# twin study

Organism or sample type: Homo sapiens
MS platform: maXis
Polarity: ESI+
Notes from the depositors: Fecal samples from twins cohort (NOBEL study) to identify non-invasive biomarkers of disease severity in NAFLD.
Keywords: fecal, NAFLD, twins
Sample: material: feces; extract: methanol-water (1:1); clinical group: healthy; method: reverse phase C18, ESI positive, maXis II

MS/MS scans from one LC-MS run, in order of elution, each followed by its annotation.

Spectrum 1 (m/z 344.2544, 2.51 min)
ions = {86.0956: (100, "C5H12N+"), 229.1535: (34, "C11H21N2O3+"), 213.1601: (28, "C11H21N2O2+"), 185.1622: 27, 199.1802: (21, "C11H23N2O+"), 231.1661: 17, 342.1362: 15, 215.1408: (10, "C15H19O+"), 245.1860: (10, "C12H25N2O3+"), 87.0993: 10, 200.1833: 10, 227.1702: 9, 211.1393: 7, 126.0918: (7, "C7H12NO+"), 91.0550: (7, "C7H7+"), 285.0818: 6, 120.0459: 6, 298.1745: 5}
Assignment: Composition C17H34N3O4+; not identified further. Confidence 0.93.
Candidates for C17H33N3O4 [M+H]+, with the chance of each: Ile-Ile-Val, CCC(C)C(N)C(=O)NC(C(=O)NC(C(=O)O)C(C)C)C(C)CC 0.14; Leu-Leu-Val, CC(C)CC(N)C(=O)NC(CC(C)C)C(=O)NC(C(=O)O)C(C)C 0.13; Ile-Leu-Val, CCC(C)C(N)C(=O)NC(CC(C)C)C(=O)NC(C(=O)O)C(C)C 0.06; Leu-Ile-Val, CCC(C)C(NC(=O)C(N)CC(C)C)C(=O)NC(C(=O)O)C(C)C 0.05; Leu-Val-Leu, CC(C)CC(N)C(=O)NC(C(=O)NC(CC(C)C)C(=O)O)C(C)C 0.05; not listed 0.57

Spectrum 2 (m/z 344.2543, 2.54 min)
ions = {86.0965: (100, "C5H12N+"), 185.1638: (80, "C10H21N2O+"), 213.1589: (45, "C11H21N2O2+"), 199.1811: (27, "C11H23N2O+"), 245.1850: (22, "C12H25N2O3+"), 224.0932: 18, 186.1715: 12, 231.1683: (11, "C11H23N2O3+"), 342.2409: 10, 227.1717: 10, 342.1856: 9, 200.1853: 9, 342.1036: 9, 132.1025: (8, "C6H14NO2+"), 246.1926: 8, 84.0800: (7, "C5H10N+"), 235.0572: 7, 209.0590: 6}
Assignment: Ion C17H34N3O4+, likely [M+H]+ of C17H33N3O4; structure open. Likely class: Polypeptides. Confidence 0.93.

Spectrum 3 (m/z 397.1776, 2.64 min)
ions = {351.1715: (100, "C21H23N2O3+"), 190.0866: (71, "C11H12NO2+"), 397.1764: (63, "C22H25N2O5+ (precursor)"), 118.0651: (27, "C8H8N+"), 352.1755: 25, 130.0658: (18, "C9H8N+"), 144.0800: (14, "C10H10N+"), 164.0699: (13, "C9H10NO2+"), 91.0550: (12, "C7H7+ benzyl/tropylium"), 131.0730: (11, "C9H9N+•"), 146.0972: 7, 117.0684: (7, "C9H9+"), 132.0804: 5, 162.0924: 5, 191.0884: 5, 395.1997: 4}
Assignment: Neutral formula C22H24N2O5 ([M+H]+); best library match Benazeprilat, SMILES O=C(O)CN1C(=O)C(NC(CCc2ccccc2)C(=O)O)CCc2ccccc21. No standard was run, so an isomer is possible.

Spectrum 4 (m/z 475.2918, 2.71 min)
ions = {229.1546: (100, "C11H21N2O3+"), 120.0798: (16, "C8H10N+"), 219.1476: (12, "C13H19N2O+"), 230.1577: 12, 265.1548: (8, "C14H21N2O3+"), 376.2257: 6, 247.1422: (5, "C14H19N2O2+")}
Assignment: Ion C25H39N4O5+, likely [M+H]+ of C25H38N4O5; structure open. Confidence 0.96.
Candidates for C25H38N4O5 [M+H]+, with the chance of each: CCC(C)C(NC(=O)C1CCCN1C(=O)C(Cc1ccccc1)NC(=O)C(N)C(C)C)C(=O)O (in silico) 0.12; CC(C)CC(NC(=O)C1CCCN1C(=O)C(Cc1ccccc1)NC(=O)C(N)C(C)C)C(=O)O (in silico) 0.05; not listed 0.83

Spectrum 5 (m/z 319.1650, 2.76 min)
ions = {166.0858: (100, "C9H12NO2+"), 194.0811: (58, "C10H12NO3+"), 148.0751: (53, "C9H10NO+"), 301.1543: (39, "C17H21N2O3+"), 273.1593: (37, "C16H21N2O2+"), 291.1698: (18, "C16H23N2O3+"), 319.1655: (18, "C17H23N2O4+ (precursor)"), 167.0892: 10, 134.0594: (9, "C8H8NO+"), 302.1562: 8, 259.1441: (7, "C15H19N2O2+"), 302.1020: 7, 195.0858: 6, 176.0729: 6, 106.0657: (5, "C7H8N+"), 124.0752: (5, "C7H10NO+"), 274.1596: 5, 149.0803: 5}
Assignment: Composition C17H23N2O4+; not identified further. Confidence 1.00.

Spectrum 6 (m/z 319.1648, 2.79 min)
ions = {166.0859: (100, "C9H12NO2+"), 148.0757: (85, "C9H10NO+"), 194.0797: (80, "C10H12NO3+"), 134.0599: (26, "C8H8NO+"), 301.1530: (20, "C17H21N2O3+"), 149.0795: 18, 273.1595: (18, "C16H21N2O2+"), 195.0867: 11, 167.0883: 10, 132.0811: (9, "C9H10N+"), 274.1609: 9, 319.1610: (8, "C17H23N2O4+ (precursor)"), 176.0680: 6, 291.1649: 6, 107.0719: 6, 150.0909: (6, "C9H12NO+"), 106.0663: 6, 135.0638: 5}
Assignment: Composition C17H23N2O4+; not identified further. Confidence 0.99.

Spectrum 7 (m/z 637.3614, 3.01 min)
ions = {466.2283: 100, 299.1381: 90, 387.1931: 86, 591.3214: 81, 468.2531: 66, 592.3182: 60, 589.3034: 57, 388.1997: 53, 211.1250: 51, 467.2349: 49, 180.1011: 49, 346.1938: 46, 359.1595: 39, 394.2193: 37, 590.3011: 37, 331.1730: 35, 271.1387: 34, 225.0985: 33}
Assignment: No confident match or formula.

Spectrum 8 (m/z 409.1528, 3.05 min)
ions = {238.0628: (100, "C12H13ClNO2+"), 294.0890: (61, "C15H17ClNO3+"), 377.1264: (56, "C19H22ClN2O4+"), 240.0615: (24, "C8H15ClNO5+"), 296.0877: 17, 379.1241: 16, 208.0616: 16, 206.0354: (14, "C11H9ClNO+"), 239.0652: 13, 320.0669: (12, "C16H15ClNO4+"), 378.1304: 12, 220.0542: 11, 295.0902: 9, 334.0865: 5, 248.0448: (5, "C13H11ClNO2+"), 170.0602: (5, "C11H8NO+"), 322.0627: 5, 260.0490: 4}
Assignment: Level 2: amlodipine | C20H25ClN2O5 | [M+H]+ | C1(C(=O)OC)=C(C)NC(COCCN)=C(C(=O)OCC)C1c1ccccc1Cl Could also be CCOC(=O)C1=C(COCCN)N=C(C)C(C(=O)OC)C1c1ccccc1Cl.

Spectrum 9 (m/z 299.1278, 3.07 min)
ions = {107.0491: (100, "C7H7O+"), 133.0645: (89, "C9H9O+"), 281.1180: (67, "C18H17O3+"), 263.1061: (62, "C18H15O2+"), 299.1298: (26, "C18H19O4+ (precursor)"), 145.0649: (14, "C10H9O+"), 264.1099: 13, 282.1221: 13, 253.1235: 10, 134.0680: 9, 159.0803: (8, "C11H11O+"), 149.0617: 8, 245.0973: 8, 235.1110: (6, "C17H15O+")}
Assignment: Putatively Enterolactone (C18H18O4, [M+H]+): c1c(O)cccc1CC1C(=O)OCC1Cc1cccc(O)c1. Compound class: Lignans, neolignans and related compounds > Furanoid lignans.

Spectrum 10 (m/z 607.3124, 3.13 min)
ions = {589.3019: (100, "C33H41N4O6+"), 291.1700: (42, "C16H23N2O3+"), 166.0862: (34, "C9H12NO2+"), 590.3052: 32, 293.1855: (23, "C16H25N2O3+"), 464.2163: (19, "C26H30N3O5+"), 465.2226: (16, "C28H33O6+"), 148.0752: (14, "C9H10NO+"), 346.1911: (13, "C22H24N3O+"), 299.1388: (12, "C17H19N2O3+"), 89.0592: 11, 133.0850: 10, 180.1026: (8, "C10H14NO2+"), 301.1543: (8, "C17H21N2O3+"), 480.2119: 8, 406.2116: (7, "C24H28N3O3+"), 292.1721: 7, 591.3096: 7}
Assignment: Ion C33H43N4O7+, likely [M+H]+ of C33H42N4O7; structure open. Confidence 0.96.

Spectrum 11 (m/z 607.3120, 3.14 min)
ions = {589.3013: (100, "C33H41N4O6+"), 291.1696: (81, "C16H23N2O3+"), 166.0856: (59, "C9H12NO2+"), 293.1852: (57, "C16H25N2O3+"), 590.3052: 32, 148.0750: (27, "C9H10NO+"), 480.2115: (25, "C26H30N3O6+"), 587.2862: 21, 299.1382: (20, "C17H19N2O3+"), 464.2189: 17, 133.0862: 16, 168.1023: (16, "C9H14NO2+"), 273.1593: (14, "C16H21N2O2+"), 89.0593: 14, 607.3142: (11, "C33H43N4O7+ (precursor)"), 177.1111: 11, 292.1730: 11, 124.0806: 10}
Assignment: Ion C33H43N4O7+, likely [M+H]+ of C33H42N4O7; structure open. Confidence 0.97.

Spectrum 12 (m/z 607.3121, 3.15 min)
ions = {291.1700: (100, "C16H23N2O3+"), 293.1854: (82, "C16H25N2O3+"), 480.2126: 74, 166.0859: (66, "C9H12NO2+"), 589.3010: (53, "C33H41N4O6+"), 587.2867: 42, 299.1397: (30, "C17H19N2O3+"), 481.2151: 28, 148.0753: (24, "C9H10NO+"), 168.1014: (23, "C9H14NO2+"), 607.3138: (18, "C33H43N4O7+ (precursor)"), 150.0914: (18, "C9H12NO+"), 590.3046: 17, 588.2898: 17, 292.1744: 14, 273.1575: (13, "C16H21N2O2+"), 301.1562: 13, 180.1012: (13, "C10H14NO2+")}
Assignment: Ion C33H43N4O7+, likely [M+H]+ of C33H42N4O7; structure open. Likely class: Tetrapyrroles and derivatives. Confidence 0.96.

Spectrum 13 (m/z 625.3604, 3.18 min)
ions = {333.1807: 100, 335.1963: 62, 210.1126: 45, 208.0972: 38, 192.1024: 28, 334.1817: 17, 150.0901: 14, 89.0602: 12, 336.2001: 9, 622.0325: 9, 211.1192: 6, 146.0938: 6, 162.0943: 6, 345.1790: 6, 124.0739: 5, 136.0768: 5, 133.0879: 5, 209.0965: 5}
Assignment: Unassigned.

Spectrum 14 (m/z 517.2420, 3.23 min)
ions = {245.1163: (100, "C15H17O3+"), 439.2100: (79, "C26H31O6+"), 397.2007: (64, "C24H29O5+"), 421.2008: (63, "C26H29O5+"), 379.1889: (63, "C24H27O4+"), 351.1955: (58, "C23H27O3+"), 517.2418: (56, "C28H37O9+ (precursor)"), 185.0955: (42, "C13H13O+"), 457.2208: (42, "C26H33O7+"), 403.1891: (40, "C26H27O4+"), 95.0478: (35, "C6H7O+"), 415.2093: (34, "C24H31O6+"), 237.1269: (27, "C17H17O+"), 297.1472: (27, "C19H21O3+"), 393.2075: (26, "C25H29O4+"), 283.1311: (26, "C18H19O3+"), 249.1115: (26, "C14H17O4+"), 201.1267: (25, "C14H17O+")}
Assignment: Ion C28H37O9+, likely [M+H]+ of C28H36O9; structure open. Confidence 0.94.

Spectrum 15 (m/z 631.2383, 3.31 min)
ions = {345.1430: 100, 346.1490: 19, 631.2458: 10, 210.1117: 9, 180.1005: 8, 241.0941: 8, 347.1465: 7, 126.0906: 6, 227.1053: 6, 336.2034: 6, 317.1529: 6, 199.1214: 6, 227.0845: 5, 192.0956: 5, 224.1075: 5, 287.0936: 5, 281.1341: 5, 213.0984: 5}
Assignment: Unassigned.

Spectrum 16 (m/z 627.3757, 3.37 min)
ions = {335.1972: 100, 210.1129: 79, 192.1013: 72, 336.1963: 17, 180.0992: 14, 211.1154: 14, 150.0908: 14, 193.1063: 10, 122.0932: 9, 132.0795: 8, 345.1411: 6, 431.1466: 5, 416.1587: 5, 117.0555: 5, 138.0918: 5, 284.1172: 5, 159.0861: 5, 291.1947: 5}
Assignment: Not annotated.

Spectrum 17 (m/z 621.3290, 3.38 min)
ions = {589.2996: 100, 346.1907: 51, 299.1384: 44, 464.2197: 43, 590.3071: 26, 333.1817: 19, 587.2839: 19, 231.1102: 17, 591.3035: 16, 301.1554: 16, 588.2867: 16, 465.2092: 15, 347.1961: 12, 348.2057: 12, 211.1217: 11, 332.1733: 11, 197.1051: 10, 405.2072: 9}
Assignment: No confident match or formula.

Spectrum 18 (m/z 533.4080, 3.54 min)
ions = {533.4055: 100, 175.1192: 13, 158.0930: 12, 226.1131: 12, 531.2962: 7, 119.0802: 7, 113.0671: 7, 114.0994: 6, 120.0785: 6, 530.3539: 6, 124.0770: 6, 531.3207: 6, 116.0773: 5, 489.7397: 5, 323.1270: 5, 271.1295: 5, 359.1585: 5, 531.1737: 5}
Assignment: No annotation.

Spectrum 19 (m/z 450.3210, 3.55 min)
ions = {414.2979: (100, "C26H40NO3+"), 415.3045: (20, "C26H41NO3+•"), 339.2674: (17, "C24H35O+"), 159.1199: 12, 211.1454: 12, 254.2012: (12, "C19H26+•"), 201.1673: 9, 239.1797: (8, "C18H23+"), 185.1331: (8, "C14H17+"), 93.0681: 7, 135.1155: (7, "C10H15+"), 332.2201: (7, "C20H30NO3+"), 433.3327: 7, 119.0894: 7, 171.1139: 7, 175.1115: (7, "C12H15O+"), 189.1631: (6, "C14H21+"), 241.1958: (6, "C18H25+")}
Assignment: Glycoursodeoxycholic acid, CC(CCC(=O)NCC(=O)O)C1CCC2C3C(O)CC4CC(O)CCC4(C)C3CCC12C or a close isomer (C26H43NO5, [M+H]+). Confidence 0.93.
Candidates for C26H43NO5 [M+H]+, with the chance of each: Glycoursodeoxycholic acid, CC(CCC(=O)NCC(=O)O)C1CCC2C3C(O)CC4CC(O)CCC4(C)C3CCC12C 0.20; glycodeoxycholic acid, CC(CCC(=O)NCC(=O)O)C1CCC2C3CCC4CC(O)CCC4(C)C3CC(O)C12C 0.06; Glycohyodeoxycholic acid, CC(CCC(=O)NCC(=O)O)C1CCC2C3CC(O)C4CC(O)CCC4(C)C3CCC12C 0.05; not listed 0.69

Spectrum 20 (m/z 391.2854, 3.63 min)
ions = {327.2676: (100, "C23H35O+"), 355.2619: (88, "C24H35O2+"), 373.2704: (58, "C24H37O3+"), 215.1768: 39, 353.2479: 30, 319.2443: 29, 337.2526: (29, "C24H33O+"), 173.1298: 27, 309.2502: 25, 374.2724: 25, 147.1183: 25, 328.2720: 24, 121.1006: (23, "C9H13+"), 161.1318: (22, "C12H17+"), 247.1687: (22, "C16H23O2+"), 159.1152: (19, "C12H15+"), 105.0671: 18, 131.0861: (18, "C10H11+")}
Assignment: Composition C24H39O4+; not identified further. Likely class: Steroids and steroid derivatives. Confidence 1.00.
Candidates for C24H38O4 [M+H]+, with the chance of each: 12-Ketolithocholic acid, CC(CCC(=O)O)C1CCC2C3CCC4CC(O)CCC4(C)C3CC(=O)C12C 0.13; 3beta-Hydroxy-11-oxo-5beta-cholan-24-oic Acid, CC(CCC(=O)O)C1CCC2C3CCC4CC(O)CCC4(C)C3C(=O)CC12C 0.07; not listed 0.80

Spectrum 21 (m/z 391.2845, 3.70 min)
ions = {355.2639: (100, "C24H35O2+"), 373.2738: (87, "C24H37O3+"), 356.2943: 81, 327.2688: (58, "C23H35O+"), 337.2522: (30, "C24H33O+"), 309.2579: (25, "C23H33+"), 374.2769: 22, 357.2973: 18, 215.1790: (17, "C16H23+"), 339.2675: 16, 328.2717: 10, 161.1327: (10, "C12H17+"), 391.2817: (10, "C24H39O4+ (precursor)"), 147.1161: (9, "C11H15+"), 121.1002: (8, "C9H13+"), 107.0858: (8, "C8H11+"), 201.1634: (7, "C15H21+"), 145.1007: (7, "C11H13+")}
Assignment: Composition C24H39O4+; not identified further. Likely class: Steroids and steroid derivatives. May be an in-source fragment. Confidence 1.00.

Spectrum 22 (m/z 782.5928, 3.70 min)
ions = {356.2950: (100, "C24H38NO+"), 392.3156: (61, "C24H42NO3+"), 391.2834: (44, "C24H39O4+"), 373.2737: (33, "C24H37O3+"), 374.3053: (28, "C24H40NO2+"), 357.2974: 25, 339.2690: (22, "C24H35O+"), 393.3183: 15, 355.2632: (14, "C24H35O2+"), 321.2557: (12, "C24H33+"), 161.1320: (12, "C12H17+"), 327.2681: (12, "C23H35O+"), 215.1792: (11, "C16H23+"), 375.3067: 7, 147.1161: (7, "C11H15+"), 133.1014: (7, "C10H13+"), 135.1160: (6, "C10H15+"), 337.2542: 6}
Assignment: Composition C48H80NO7+; not identified further. Likely class: Steroids and steroid derivatives. Confidence 0.93.

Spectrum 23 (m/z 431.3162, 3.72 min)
ions = {413.3046: (100, "C27H41O3+"), 414.3089: 19, 145.1041: 13, 147.1130: 13, 303.1983: 13, 415.3163: 13, 431.3134: (11, "C27H43O4+ (precursor)"), 410.2541: 10, 171.1155: (10, "C13H15+"), 367.3009: (10, "C26H39O+"), 239.1748: 10, 159.1203: 9, 113.0934: 9, 173.1300: 9, 401.2523: 8, 255.2090: (8, "C19H27+"), 211.1459: (8, "C16H19+"), 93.0693: (7, "C7H9+")}
Assignment: Composition C27H43O4+; not identified further. Confidence 0.98.

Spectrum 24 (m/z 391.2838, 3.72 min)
ions = {373.2731: (100, "C24H37O3+"), 355.2635: (93, "C24H35O2+"), 327.2682: (46, "C23H35O+"), 356.2930: 40, 374.2775: 29, 391.2841: (28, "C24H39O4+ (precursor)"), 309.2569: (21, "C23H33+"), 337.2523: (20, "C24H33O+"), 215.1800: (11, "C16H23+"), 389.2673: 9, 328.2702: 8, 371.2582: 6, 357.2977: 6, 338.2547: 5, 339.2674: 5, 133.1008: (5, "C10H13+"), 201.1627: (5, "C15H21+"), 161.1324: (4, "C12H17+")}
Assignment: Composition C24H39O4+; not identified further. Likely class: Steroids and steroid derivatives. May be an in-source fragment. Confidence 1.00.

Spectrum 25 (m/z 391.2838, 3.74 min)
ions = {373.2735: (100, "C24H37O3+"), 355.2605: (96, "C24H35O2+"), 327.2671: (73, "C23H35O+"), 356.2880: 38, 337.2526: (36, "C24H33O+"), 356.2696: (32, "C24H36O2+•"), 309.2573: (23, "C23H33+"), 374.2804: (21, "C24H38O3+•"), 391.2847: (21, "C24H39O4+ (precursor)"), 371.2564: 20, 389.2688: 19, 215.1795: (13, "C16H23+"), 338.2546: 12, 328.2692: 11, 353.2489: 9, 357.2988: 9, 389.2349: 9, 279.2339: 9}
Assignment: Composition C24H39O4+; not identified further. May be an in-source fragment. Confidence 1.00.

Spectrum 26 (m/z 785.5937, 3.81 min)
ions = {357.2792: (100, "C24H37O2+"), 358.2812: 26, 375.2903: (11, "C24H39O3+"), 261.1849: (5, "C17H25O2+"), 339.2691: (5, "C24H35O+"), 201.1632: (4, "C15H21+"), 243.2093: (4, "C18H27+"), 161.1328: (4, "C12H17+")}
Assignment: Composition C48H81O8+; not identified further. Confidence 1.00.
Candidates for C24H40O4 [2M+H]+, with the chance of each: ChenoDeoxyCholic acid, CC(CCC(=O)O)C1CCC2C3C(O)CC4CC(O)CCC4(C)C3CCC12C 0.30; Hyodeoxycholic acid, CC(CCC(=O)O)C1CCC2C3CC(O)C4CC(O)CCC4(C)C3CCC12C 0.06; not listed 0.64

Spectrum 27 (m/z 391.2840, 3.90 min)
ions = {355.2634: (100, "C24H35O2+"), 309.2573: (74, "C23H33+"), 373.2735: (53, "C24H37O3+"), 337.2537: (23, "C24H33O+"), 356.2665: 21, 310.2609: 16, 145.1005: (12, "C11H13+"), 374.2761: 12, 215.1791: (7, "C16H23+"), 199.1472: (6, "C15H19+"), 327.2691: (5, "C23H35O+"), 338.2559: 5, 201.1618: (5, "C15H21+"), 245.1534: (5, "C16H21O2+"), 319.2412: (5, "C24H31+"), 149.1320: (4, "C11H17+"), 391.2841: (4, "C24H39O4+ (precursor)")}
Assignment: C24H38O4, seen as [M+H]+. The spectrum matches 12-Ketolithocholic acid, CC(CCC(=O)O)C1CCC2C3CCC4CC(O)CCC4(C)C3CC(=O)C12C (MSI level 2). Class: Lipids and lipid-like molecules / Steroids and steroid derivatives.

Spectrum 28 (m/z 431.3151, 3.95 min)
ions = {395.2941: (100, "C27H39O2+"), 413.3047: (59, "C27H41O3+"), 396.2934: 37, 287.2018: 36, 431.3140: (28, "C27H43O4+ (precursor)"), 235.1680: (25, "C15H23O2+"), 145.1033: 23, 377.2795: 21, 313.2151: (21, "C21H29O2+"), 269.1908: (20, "C19H25O+"), 143.0841: (20, "C11H11+"), 133.1015: (18, "C10H13+"), 157.1008: (17, "C12H13+"), 109.1017: (16, "C8H13+"), 81.0692: (15, "C6H9+"), 414.3060: 14, 251.1793: 13, 93.0692: (12, "C7H9+")}
Assignment: Composition C27H43O4+; not identified further. Likely class: Steroids and steroid derivatives. Confidence 1.00.

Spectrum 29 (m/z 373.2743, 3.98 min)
ions = {355.2633: (100, "C24H35O2+"), 227.1781: (25, "C17H23+"), 356.2665: 24, 337.2544: 20, 373.2731: (14, "C24H37O3+ (precursor)"), 213.1653: 14, 143.0854: (13, "C11H11+"), 172.1227: 12, 261.1843: (12, "C17H25O2+"), 133.1004: (11, "C10H13+"), 147.1161: (11, "C11H15+"), 157.0933: 10, 199.1487: (9, "C15H19+"), 105.0712: 9, 187.1490: 9, 99.0441: (8, "C5H7O2+"), 119.0849: (8, "C9H11+"), 156.0884: 8}
Assignment: cholic acid, CC(CCC(=O)O)C1CCC2C3C(O)CC4CC(O)CCC4(C)C3CC(O)C12C or a close isomer (C24H40O5, [M+H-2H2O]+). Likely class: Steroids and steroid derivatives. Confidence 0.93.
Candidates for C24H40O5 [M+H-2H2O]+, with the chance of each: cholic acid, CC(CCC(=O)O)C1CCC2C3C(O)CC4CC(O)CCC4(C)C3CC(O)C12C 0.48; Cygnocholic acid, CC(CCC(=O)O)C1CC(O)C2C3C(O)CC4CC(O)CCC4(C)C3CCC12C 0.04; avicholic acid, CC(CCC(=O)O)C1C(O)CC2C3C(O)CC4CC(O)CCC4(C)C3CCC21C 0.04; CC(CCC(=O)O)C1CCC2C3CCC4CC(O)CCC4(CO)C3CC(O)C12C 0.03; not listed 0.41
